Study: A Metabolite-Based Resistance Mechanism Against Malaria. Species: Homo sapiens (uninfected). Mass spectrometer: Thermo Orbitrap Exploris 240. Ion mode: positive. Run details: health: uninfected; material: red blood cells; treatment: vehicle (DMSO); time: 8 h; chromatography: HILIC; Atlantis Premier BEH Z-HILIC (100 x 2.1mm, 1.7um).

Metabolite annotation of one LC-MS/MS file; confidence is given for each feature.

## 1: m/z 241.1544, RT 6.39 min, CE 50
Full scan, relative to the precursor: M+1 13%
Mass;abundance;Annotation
58.0651;0.236;C3H8N+ (C9H13NO3 lost)
70.0651;0.029;C4H8N+ (C8H13NO3 lost)
72.0808;0.005;
84.0807;0.090;C5H10N+ (C7H11NO3 lost)
98.0962;0.015;C6H12N+ (C6H9NO3 lost)
114.0550;0.005;
116.0708;0.006;
128.1069;0.038;C7H14NO+ (C5H7NO2 lost)
144.1018;0.014;C7H14NO2+ (C5H7NO lost)
168.1026;0.010;C9H14NO2+ (C3H7NO lost)
196.0968;0.054;C10H14NO3+ (C2H7N lost)
241.1546;1.000;C12H21N2O3+ precursor
Interpretation: Ion formula C12H21N2O3+; adduct and structure open. Likely class: Carboxylic acids and derivatives. Confidence 1.00.
Candidates, with the chance of each: N,N-dimethyl-prolyl-proline, C[N+]1(C)CCCC1C(=O)N1CCCC1C(=O)O as [M]+ 30%; CN(C)CCC=CC(=O)N1CCCC1C(=O)O as [M+H]+ (in silico) 3%; other 67%

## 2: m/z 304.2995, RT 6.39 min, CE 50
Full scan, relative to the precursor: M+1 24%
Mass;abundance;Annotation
58.0651;0.382;C3H8N+
91.0542;1.000;C7H7+
212.2374;0.222;C14H30N+ (C7H8 lost)
304.2997;0.612;C21H38N+ precursor
Interpretation: Benzododecinium, CCCCCCCCCCCC[N+](C)(C)Cc1ccccc1 or a close isomer (C21H38N, [M]+). Likely class: Benzene and substituted derivatives. Confidence 0.97.
Candidates for C21H38N [M]+, with the chance of each: Benzododecinium, CCCCCCCCCCCC[N+](C)(C)Cc1ccccc1 97%; other 3%

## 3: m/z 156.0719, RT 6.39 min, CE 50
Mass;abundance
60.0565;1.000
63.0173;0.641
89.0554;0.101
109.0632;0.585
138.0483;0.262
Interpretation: Unassigned.

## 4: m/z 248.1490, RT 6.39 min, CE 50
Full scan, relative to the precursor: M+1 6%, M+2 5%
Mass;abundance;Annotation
70.8907;0.133;
85.0284;1.000;C4H5O2+ (C7H17NO3 lost)
107.9695;0.135;
121.1187;0.142;
125.9486;0.135;
136.0974;0.121;C5H14NO3+ (C6H8O2 lost)
144.1026;0.130;C7H14NO2+ (C4H8O3 lost)
199.2009;0.142;
248.1497;0.324;C11H22NO5+ precursor
Interpretation: Lipid: CAR 4:0;O (C11H21NO5, [M+H]+). Only the carbons, unsaturation and extra oxygens of the chain are known.

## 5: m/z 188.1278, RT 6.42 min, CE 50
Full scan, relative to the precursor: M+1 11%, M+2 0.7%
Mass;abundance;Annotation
58.0651;0.302;C3H8N+ (C6H10O3 lost)
114.0912;0.308;C6H12NO+ (C3H6O2 lost)
116.1073;0.008;
126.1275;0.007;
170.1174;0.009;
188.1280;1.000;C9H18NO3+ precursor
Interpretation: Ion formula C9H18NO3+; adduct and structure open. Confidence 0.99.

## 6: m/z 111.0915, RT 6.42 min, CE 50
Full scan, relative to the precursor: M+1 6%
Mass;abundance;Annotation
41.0385;0.009;C3H5+ (C3H6N2 lost)
42.0339;0.014;C2H4N+ (C4H7N lost)
43.0541;0.017;C3H7+ (C3H4N2 lost)
70.0651;0.186;C4H8N+ (C2H3N lost)
111.0916;1.000;C6H11N2+ precursor
Interpretation: Ion formula C6H11N2+; adduct and structure open. Confidence 0.99.

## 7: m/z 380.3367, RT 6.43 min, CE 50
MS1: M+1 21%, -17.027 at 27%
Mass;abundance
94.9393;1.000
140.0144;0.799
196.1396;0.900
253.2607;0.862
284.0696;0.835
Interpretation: Unassigned.

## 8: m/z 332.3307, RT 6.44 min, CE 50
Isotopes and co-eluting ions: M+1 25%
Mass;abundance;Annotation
58.0651;0.396;C3H8N+
91.0541;1.000;C7H7+
240.2684;0.226;C16H34N+ (C7H8 lost)
332.3310;0.602;C23H42N+ precursor
Interpretation: Benzyl-dimethyl-tetradecylammonium, CCCCCCCCCCCCCC[N+](C)(C)Cc1ccccc1 or a close isomer (C23H42N, [M]+). Likely class: Benzene and substituted derivatives. Confidence 0.97.
Candidates for C23H42N [M]+, with the chance of each: Benzyl-dimethyl-tetradecylammonium, CCCCCCCCCCCCCC[N+](C)(C)Cc1ccccc1 97%; other 3%

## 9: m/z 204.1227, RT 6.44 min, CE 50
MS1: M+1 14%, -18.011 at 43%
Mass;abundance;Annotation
60.0808;0.110;C3H10N+ (C6H8O4 lost)
85.0283;1.000;C4H5O2+ (C5H13NO2 lost)
124.9153;0.043;
145.0502;0.049;C6H9O4+ (C3H9N lost)
198.1970;0.052;
204.1247;0.077;C9H18NO4+ precursor
Interpretation: Ion formula C9H18NO4+; adduct and structure open. Likely class: Carboxylic acids and derivatives. Confidence 1.00.

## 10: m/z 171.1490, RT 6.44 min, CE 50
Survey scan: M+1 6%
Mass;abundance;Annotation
46.0652;1.000;C2H8N+ (C7H11NO lost)
55.0542;0.324;C4H7+ (C5H12N2O lost)
72.0445;0.854;C3H6NO+ (C6H13N lost)
89.0710;0.641;C3H9N2O+ (C6H10 lost)
103.9600;0.262;
171.1498;0.641;C9H19N2O+ precursor
Interpretation: 3-Cyclohexyl-1,1-dimethylurea, CN(C)C(=O)NC1CCCCC1; C9H18N2O, [M+H]+. No standard was run. Likely class: Organic carbonic acids and derivatives. Confidence 0.91.
Candidates for C9H18N2O [M+H]+, with the chance of each: 3-Cyclohexyl-1,1-dimethylurea, CN(C)C(=O)NC1CCCCC1 91%; other 9%

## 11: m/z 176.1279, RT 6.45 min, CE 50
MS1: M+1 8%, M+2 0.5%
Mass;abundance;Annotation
45.0334;0.214;C2H5O+ (C6H13NO2 lost)
55.0178;0.038;C3H3O+ (C5H15NO2 lost)
58.0650;0.162;C3H8N+ (C5H10O3 lost)
59.0729;0.029;
60.0807;0.067;C3H10N+ (C5H8O3 lost)
85.0282;0.024;C4H5O2+ (C4H13NO lost)
87.0439;0.023;C4H7O2+ (C4H11NO lost)
100.1122;0.174;C6H14N+ (C2H4O3 lost)
115.0878;0.015;
117.0547;0.033;C5H9O3+ (C3H9N lost)
144.1019;0.097;C7H14NO2+ (CH4O lost)
176.1280;1.000;C8H18NO3+ precursor
Interpretation: Ion formula C8H18NO3+; adduct and structure open. Confidence 0.99.

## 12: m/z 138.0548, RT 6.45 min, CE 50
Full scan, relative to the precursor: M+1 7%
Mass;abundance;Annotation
78.0334;0.006;C5H4N+ (C2H4O2 lost)
92.0494;0.067;C6H6N+ (CH2O2 lost)
94.0650;0.113;C6H8N+ (CO2 lost)
110.0598;0.035;C6H8NO+ (CO lost)
138.0549;1.000;C7H8NO2+ precursor
Interpretation: Ion formula C7H8NO2+; adduct and structure open. Likely class: Pyridines and derivatives. Confidence 1.00.

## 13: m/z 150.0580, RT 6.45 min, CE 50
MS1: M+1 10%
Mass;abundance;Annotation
56.0495;1.000;C3H6N+ (C2H6O2S lost)
61.0108;0.659;C2H5S+ (C3H7NO2 lost)
102.0557;0.228;C4H8NO2+ (CH4S lost)
104.0530;0.490;C4H10NS+ (CH2O2 lost)
109.9515;0.160;
111.1317;0.191;
132.1024;0.278;
133.0318;0.374;C5H9O2S+ (NH3 lost)
Interpretation: C5H11NO2S, seen as [M+H]+. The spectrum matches Methionine, CSCCC(N)C(=O)O (MSI level 2). Regioisomers cannot be ruled out by MS2. Belongs to Organic acids and derivatives > Carboxylic acids and derivatives.

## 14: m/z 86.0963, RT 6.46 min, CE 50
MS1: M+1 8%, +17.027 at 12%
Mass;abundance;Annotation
44.0495;0.412;C2H6N+ (C3H6 lost)
69.0698;0.228;C5H9+ (NH3 lost)
86.0965;1.000;C5H12N+ precursor
Interpretation: Ion formula C5H12N+; adduct and structure open. May be an in-source fragment. Confidence 1.00.

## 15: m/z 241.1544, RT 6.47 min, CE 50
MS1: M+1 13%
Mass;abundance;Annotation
58.0651;0.238;C3H8N+ (C9H13NO3 lost)
70.0651;0.027;C4H8N+ (C8H13NO3 lost)
72.0807;0.006;
84.0807;0.101;C5H10N+ (C7H11NO3 lost)
98.0964;0.015;C6H12N+ (C6H9NO3 lost)
128.1069;0.039;C7H14NO+ (C5H7NO2 lost)
144.1020;0.012;C7H14NO2+ (C5H7NO lost)
168.1019;0.009;
196.0968;0.055;C10H14NO3+ (C2H7N lost)
241.1547;1.000;C12H21N2O3+ precursor
Interpretation: Ion formula C12H21N2O3+; adduct and structure open. Likely class: Carboxylic acids and derivatives. Confidence 1.00.
Candidates, with the chance of each: N,N-dimethyl-prolyl-proline, C[N+]1(C)CCCC1C(=O)N1CCCC1C(=O)O as [M]+ 30%; CN(C)CCC=CC(=O)N1CCCC1C(=O)O as [M+H]+ (in silico) 3%; other 67%

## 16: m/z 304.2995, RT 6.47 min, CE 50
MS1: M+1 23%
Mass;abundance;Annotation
58.0651;0.425;C3H8N+
91.0541;1.000;C7H7+
143.8832;0.022;
212.2370;0.263;C14H30N+ (C7H8 lost)
304.2997;0.600;C21H38N+ precursor
Interpretation: Benzododecinium, CCCCCCCCCCCC[N+](C)(C)Cc1ccccc1 or a close isomer (C21H38N, [M]+). Likely class: Benzene and substituted derivatives. Confidence 0.97.
Candidates for C21H38N [M]+, with the chance of each: Benzododecinium, CCCCCCCCCCCC[N+](C)(C)Cc1ccccc1 97%; other 3%

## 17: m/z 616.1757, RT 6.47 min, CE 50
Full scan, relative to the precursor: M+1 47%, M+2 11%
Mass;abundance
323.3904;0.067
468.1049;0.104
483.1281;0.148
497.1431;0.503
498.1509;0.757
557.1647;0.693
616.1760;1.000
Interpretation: Unknown.

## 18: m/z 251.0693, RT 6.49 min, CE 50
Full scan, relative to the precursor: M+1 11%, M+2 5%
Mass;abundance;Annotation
59.0493;0.332;C3H7O+ (C5H8N2O4S lost)
152.0376;0.793;C4H10NO3S+ (C4H5NO2 lost)
180.0329;0.259;C5H10NO4S+ (C3H5NO lost)
223.0744;0.438;C7H15N2O4S+ (CO lost)
240.9408;0.270;
251.0692;1.000;C8H15N2O5S+ precursor
Interpretation: Best ion formula, uncertain: C8H15N2O5S+. Confidence 0.79.
